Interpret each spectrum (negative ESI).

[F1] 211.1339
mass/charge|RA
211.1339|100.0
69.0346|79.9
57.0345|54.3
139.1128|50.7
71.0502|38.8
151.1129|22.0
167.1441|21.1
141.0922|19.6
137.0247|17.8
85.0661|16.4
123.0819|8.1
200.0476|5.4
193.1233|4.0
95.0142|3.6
The ion is C12H19O3-. Energy setting: 27.5.
Peaks:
57.0345 C3H5O-
69.0346 C4H5O-
71.0502 C4H7O-
85.0661 C5H9O-
95.0142 C5H3O2-
123.0819 C8H11O- loss of C4H8O2
139.1128 C9H15O- loss of C3H4O2
141.0922 C8H13O2- loss of C4H6O
151.1129 C10H15O- loss of C2H4O2
167.1441 C11H19O- loss of CO2
193.1233 C12H17O2- loss of H2O
211.1339 C12H19O3- (precursor)

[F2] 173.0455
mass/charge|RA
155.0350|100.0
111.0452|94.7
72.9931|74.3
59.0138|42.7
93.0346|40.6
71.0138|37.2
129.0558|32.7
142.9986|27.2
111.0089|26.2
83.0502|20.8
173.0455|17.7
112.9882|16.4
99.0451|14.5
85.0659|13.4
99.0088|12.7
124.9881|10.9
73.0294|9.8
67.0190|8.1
The ion is C7H9O5-. Energy setting: 27.5.
Peaks:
59.0138 C2H3O2-
67.0190 C4H3O-
71.0138 C3H3O2-
72.9931 C2HO3-
73.0294 C3H5O2-
83.0502 C5H7O- loss of C2H2O4
85.0659 C5H9O- loss of C2O4
93.0346 C6H5O- loss of CH4O4
99.0088 C4H3O3- loss of C3H6O2
99.0451 C5H7O2- loss of C2H2O3
111.0089 C5H3O3- loss of C2H6O2
111.0452 C6H7O2- loss of CH2O3
112.9882 C4HO4- loss of C3H8O
129.0558 C6H9O3- loss of CO2
142.9986 C5H3O5- loss of C2H6
155.0350 C7H7O4- loss of H2O
173.0455 C7H9O5- (precursor)

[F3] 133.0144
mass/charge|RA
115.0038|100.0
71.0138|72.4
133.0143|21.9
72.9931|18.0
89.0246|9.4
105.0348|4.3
The ion is C4H5O5-. Likely class: Hydroxy acids and derivatives. Energy setting: 27.5.
Peaks:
71.0138 C3H3O2- loss of CH2O3
72.9931 C2HO3- loss of C2H4O2
89.0246 C3H5O3- loss of CO2
115.0038 C4H3O4- loss of H2O
133.0143 C4H5O5- (precursor)

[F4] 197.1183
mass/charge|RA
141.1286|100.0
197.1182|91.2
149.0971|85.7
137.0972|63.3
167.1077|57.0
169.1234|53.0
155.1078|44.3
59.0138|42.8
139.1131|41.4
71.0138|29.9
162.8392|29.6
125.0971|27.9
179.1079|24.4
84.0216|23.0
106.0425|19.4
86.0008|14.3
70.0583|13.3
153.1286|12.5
The ion is C11H17O3-. Energy setting: 27.5.
Peaks:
59.0138 C2H3O2-
71.0138 C3H3O2-
106.0425 C7H6O-•
125.0971 C8H13O- loss of C3H4O2
137.0972 C9H13O- loss of C2H4O2
139.1131 C9H15O- loss of C2H2O2
141.1286 C9H17O- loss of C2O2
149.0971 C10H13O- loss of CH4O2
153.1286 C10H17O- loss of CO2
155.1078 C9H15O2- loss of C2H2O
167.1077 C10H15O2- loss of CH2O
169.1234 C10H17O2- loss of CO
179.1079 C11H15O2- loss of H2O
197.1182 C11H17O3- (precursor)

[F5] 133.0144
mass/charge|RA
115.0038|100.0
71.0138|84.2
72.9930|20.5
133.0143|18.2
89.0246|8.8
The ion is C4H5O5-. Likely class: Hydroxy acids and derivatives. Energy setting: 27.5.
Peaks:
71.0138 C3H3O2- loss of CH2O3
72.9930 C2HO3- loss of C2H4O2
89.0246 C3H5O3- loss of CO2
115.0038 C4H3O4- loss of H2O
133.0143 C4H5O5- (precursor)

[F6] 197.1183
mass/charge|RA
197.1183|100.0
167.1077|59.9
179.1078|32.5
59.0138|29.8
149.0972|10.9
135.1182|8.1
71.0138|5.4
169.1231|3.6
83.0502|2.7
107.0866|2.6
The ion is C11H17O3-. Energy setting: 27.5.
Peaks:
59.0138 C2H3O2-
71.0138 C3H3O2-
83.0502 C5H7O-
107.0866 C8H11- loss of C3H6O3
135.1182 C10H15- loss of CH2O3
149.0972 C10H13O- loss of CH4O2
167.1077 C10H15O2- loss of CH2O
169.1231 C10H17O2- loss of CO
179.1078 C11H15O2- loss of H2O
197.1183 C11H17O3- (precursor)

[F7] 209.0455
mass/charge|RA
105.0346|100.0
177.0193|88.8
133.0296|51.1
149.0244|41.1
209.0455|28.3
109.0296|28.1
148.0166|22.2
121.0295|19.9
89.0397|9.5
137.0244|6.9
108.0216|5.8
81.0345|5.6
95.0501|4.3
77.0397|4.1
The ion is C10H9O5-. Energy setting: 27.5.
Peaks:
77.0397 C6H5-
81.0345 C5H5O-
89.0397 C7H5-
95.0501 C6H7O-
105.0346 C7H5O-
109.0296 C6H5O2-
121.0295 C7H5O2- loss of C3H4O3
133.0296 C8H5O2- loss of C2H4O3
137.0244 C7H5O3- loss of C3H4O2
149.0244 C8H5O3- loss of C2H4O2
177.0193 C9H5O4- loss of CH4O
209.0455 C10H9O5- (precursor)

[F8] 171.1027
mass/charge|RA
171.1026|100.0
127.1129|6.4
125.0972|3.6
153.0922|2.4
The ion is C9H15O3-. Energy setting: 27.5.
Peaks:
125.0972 C8H13O- loss of CH2O2
127.1129 C8H15O- loss of CO2
153.0922 C9H13O2- loss of H2O
171.1026 C9H15O3- (precursor)

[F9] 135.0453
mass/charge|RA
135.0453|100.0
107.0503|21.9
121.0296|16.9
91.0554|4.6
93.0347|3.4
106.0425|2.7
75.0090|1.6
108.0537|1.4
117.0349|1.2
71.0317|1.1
Ion formula probably C8H7O2-. Energy setting: 27.5.
Peaks:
91.0554 C7H7- loss of CO2
93.0347 C6H5O- loss of C2H2O
106.0425 C7H6O-•
107.0503 C7H7O- loss of CO
117.0349 C8H5O- loss of H2O
121.0296 C7H5O2- loss of CH2
135.0453 C8H7O2- (precursor)
Ranked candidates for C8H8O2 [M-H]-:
Phenylacetic acid, O=C(O)Cc1ccccc1 26%
3,4-Dihydroxystyrene, C=Cc1ccc(O)c(O)c1 8%
2,3-dihydro-1-benzofuran-5-ol, Oc1ccc2c(c1)CCO2 3%
other 63%

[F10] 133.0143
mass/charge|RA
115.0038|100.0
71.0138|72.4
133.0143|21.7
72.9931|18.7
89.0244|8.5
The ion is C4H5O5-. Likely class: Hydroxy acids and derivatives. Energy setting: 27.5.
Peaks:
71.0138 C3H3O2- loss of CH2O3
72.9931 C2HO3- loss of C2H4O2
89.0244 C3H5O3- loss of CO2
115.0038 C4H3O4- loss of H2O
133.0143 C4H5O5- (precursor)

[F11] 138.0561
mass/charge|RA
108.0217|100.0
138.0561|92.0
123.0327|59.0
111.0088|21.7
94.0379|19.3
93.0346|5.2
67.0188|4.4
The ion is C7H8NO2-. Energy setting: 27.5.
Peaks:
67.0188 C4H3O- loss of C3H5NO
93.0346 C6H5O- loss of CH3NO
108.0217 C6H4O2-•
123.0327 C6H5NO2-•
138.0561 C7H8NO2- (precursor)

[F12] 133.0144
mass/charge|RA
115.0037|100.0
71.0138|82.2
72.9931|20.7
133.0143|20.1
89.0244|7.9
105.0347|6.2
The ion is C4H5O5-. Likely class: Hydroxy acids and derivatives. Energy setting: 27.5.
Peaks:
71.0138 C3H3O2- loss of CH2O3
72.9931 C2HO3- loss of C2H4O2
89.0244 C3H5O3- loss of CO2
115.0037 C4H3O4- loss of H2O
133.0143 C4H5O5- (precursor)

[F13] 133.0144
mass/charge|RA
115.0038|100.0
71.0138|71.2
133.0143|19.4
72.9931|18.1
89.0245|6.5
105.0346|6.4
The ion is C4H5O5-. Likely class: Hydroxy acids and derivatives. Energy setting: 27.5.
Peaks:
71.0138 C3H3O2- loss of CH2O3
72.9931 C2HO3- loss of C2H4O2
89.0245 C3H5O3- loss of CO2
115.0038 C4H3O4- loss of H2O
133.0143 C4H5O5- (precursor)

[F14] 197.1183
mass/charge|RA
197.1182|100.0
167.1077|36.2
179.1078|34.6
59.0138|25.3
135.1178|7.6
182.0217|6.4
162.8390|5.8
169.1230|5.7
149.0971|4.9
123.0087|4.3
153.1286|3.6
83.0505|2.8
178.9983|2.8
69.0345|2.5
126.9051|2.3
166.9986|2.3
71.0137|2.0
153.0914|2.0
The ion is C11H17O3-. Energy setting: 27.5.
Peaks:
59.0138 C2H3O2-
69.0345 C4H5O-
71.0137 C3H3O2-
83.0505 C5H7O-
135.1178 C10H15- loss of CH2O3
149.0971 C10H13O- loss of CH4O2
153.1286 C10H17O- loss of CO2
167.1077 C10H15O2- loss of CH2O
169.1230 C10H17O2- loss of CO
179.1078 C11H15O2- loss of H2O
197.1182 C11H17O3- (precursor)

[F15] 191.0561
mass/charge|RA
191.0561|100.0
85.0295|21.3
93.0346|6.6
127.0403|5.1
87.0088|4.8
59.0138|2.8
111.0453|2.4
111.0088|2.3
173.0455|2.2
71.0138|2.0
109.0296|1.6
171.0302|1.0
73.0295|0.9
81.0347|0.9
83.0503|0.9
Level 2: Quinic acid | C7H12O6 | [M-H]- | OC1(C(=O)O)CC(O)C(O)C(O)C1. Compound class: Organooxygen compounds. Energy setting: 27.5.
Peaks:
59.0138 C2H3O2- acetate or sugar cross-ring ion
71.0138 C3H3O2-
73.0295 C3H5O2-
81.0347 C5H5O-
83.0503 C5H7O-
85.0295 C4H5O2-
87.0088 C3H3O3-
93.0346 C6H5O- loss of CH6O5
109.0296 C6H5O2- loss of CH6O4
111.0453 C6H7O2- loss of CH4O4
127.0403 C6H7O3- loss of CH2O2 + H2O
173.0455 C7H9O5- loss of H2O
191.0561 C7H11O6- (precursor)

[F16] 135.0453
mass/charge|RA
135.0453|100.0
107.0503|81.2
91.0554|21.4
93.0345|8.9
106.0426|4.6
Ion C8H7O2-, likely [M-H]- of C8H8O2; structure open. Likely class: Benzene and substituted derivatives. Energy setting: 27.5.
Peaks:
91.0554 C7H7- loss of CO2
93.0345 C6H5O- loss of C2H2O
107.0503 C7H7O- loss of CO
135.0453 C8H7O2- (precursor)
Ranked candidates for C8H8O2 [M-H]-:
4-Hydroxyphenylacetaldehyde, O=CCc1ccc(O)cc1 35%
3,4-Dihydroxystyrene, C=Cc1ccc(O)c(O)c1 7%
4-(hydroxymethylidene)-5-methylidenecyclohex-2-en-1-one, C=C1CC(=O)C=CC1=CO 7%
Phenylacetic acid, O=C(O)Cc1ccccc1 5%
1-phenylethene-1,2-diol, OC=C(O)c1ccccc1 5%
other 41%

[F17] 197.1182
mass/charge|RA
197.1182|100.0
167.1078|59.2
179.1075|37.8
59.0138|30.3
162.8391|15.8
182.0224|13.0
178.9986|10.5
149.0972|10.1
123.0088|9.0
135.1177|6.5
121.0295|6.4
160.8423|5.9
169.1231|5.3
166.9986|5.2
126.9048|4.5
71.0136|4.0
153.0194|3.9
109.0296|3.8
The ion is C11H17O3-. Energy setting: 27.5.
Peaks:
59.0138 C2H3O2-
71.0136 C3H3O2-
109.0296 C6H5O2- loss of C5H12O
135.1177 C10H15- loss of CH2O3
149.0972 C10H13O- loss of CH4O2
167.1078 C10H15O2- loss of CH2O
169.1231 C10H17O2- loss of CO
179.1075 C11H15O2- loss of H2O
197.1182 C11H17O3- (precursor)

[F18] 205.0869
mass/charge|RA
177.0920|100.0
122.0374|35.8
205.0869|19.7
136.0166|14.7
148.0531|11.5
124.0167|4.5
Ion C12H13O3-, likely [M-H]- of C12H14O3; structure open. Energy setting: 27.5.
Peaks:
122.0374 C7H6O2-•
136.0166 C7H4O3-•
148.0531 C9H8O2-•
177.0920 C11H13O2- loss of CO
205.0869 C12H13O3- (precursor)
Ranked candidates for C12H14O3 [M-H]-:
CCC=CCc1c(O)ccc(O)c1C=O (in silico) 9%
6-hydroxy-2-propyl-2,3-dihydro-1-benzofuran-7-carbaldehyde, CCCC1Cc2ccc(O)c(C=O)c2O1 4%
other 87%

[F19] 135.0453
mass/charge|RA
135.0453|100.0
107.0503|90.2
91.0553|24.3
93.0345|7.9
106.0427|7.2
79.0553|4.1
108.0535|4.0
Ion C8H7O2-, likely [M-H]- of C8H8O2; structure open. Likely class: Benzene and substituted derivatives. Energy setting: 27.5.
Peaks:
79.0553 C6H7- loss of C2O2
91.0553 C7H7- loss of CO2
93.0345 C6H5O- loss of C2H2O
107.0503 C7H7O- loss of CO
135.0453 C8H7O2- (precursor)
Ranked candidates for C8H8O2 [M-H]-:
4-Hydroxyphenylacetaldehyde, O=CCc1ccc(O)cc1 35%
3,4-Dihydroxystyrene, C=Cc1ccc(O)c(O)c1 7%
4-(hydroxymethylidene)-5-methylidenecyclohex-2-en-1-one, C=C1CC(=O)C=CC1=CO 7%
Phenylacetic acid, O=C(O)Cc1ccccc1 5%
1-phenylethene-1,2-diol, OC=C(O)c1ccccc1 5%
other 41%

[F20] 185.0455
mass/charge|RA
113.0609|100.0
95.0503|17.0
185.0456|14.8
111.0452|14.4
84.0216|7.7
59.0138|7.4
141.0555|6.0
Ion C8H9O5-, likely [M-H]- of C8H10O5; structure open. Energy setting: 27.5.
Peaks:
59.0138 C2H3O2-
95.0503 C6H7O- loss of C2H2O4
111.0452 C6H7O2- loss of C2H2O3
113.0609 C6H9O2- loss of C2O3
141.0555 C7H9O3- loss of CO2
185.0456 C8H9O5- (precursor)

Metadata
Organism listed for the study: Adiantum capillus-veneris
Acquired on: Q Exactive
Study: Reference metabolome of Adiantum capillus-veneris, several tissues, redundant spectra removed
